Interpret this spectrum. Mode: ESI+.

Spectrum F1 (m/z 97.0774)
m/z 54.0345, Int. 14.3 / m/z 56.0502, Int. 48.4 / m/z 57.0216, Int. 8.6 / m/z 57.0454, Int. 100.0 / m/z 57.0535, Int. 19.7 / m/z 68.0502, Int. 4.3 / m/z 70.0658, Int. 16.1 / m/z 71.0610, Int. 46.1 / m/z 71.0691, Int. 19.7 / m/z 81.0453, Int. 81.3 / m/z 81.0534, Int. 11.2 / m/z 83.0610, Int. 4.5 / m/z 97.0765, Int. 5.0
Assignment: The ion is C5H9N2+. Confidence 0.91. It comes off at 1151 s.
Peak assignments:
  m/z 97.0765 C5H9N2+ precursor
  m/z 83.0610 C4H7N2+ (CH2 lost)
  m/z 81.0453 C4H5N2+ (CH4 lost)
  m/z 71.0610 C3H7N2+ (C2H2 lost)
  m/z 70.0658 C4H8N+ (HCN lost)
  m/z 68.0502 C4H6N+ (CH3N lost)
  m/z 57.0454 C2H5N2+ (C3H4 lost)
  m/z 56.0502 C3H6N+ (C2H3N lost)
  m/z 54.0345 C3H4N+ (C2H5N lost)

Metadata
Acquired on: Q Exactive
Run type: blank
Method: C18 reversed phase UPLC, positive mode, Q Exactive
Dataset: Massive Cotton pos gutcontent faeces
MassIVE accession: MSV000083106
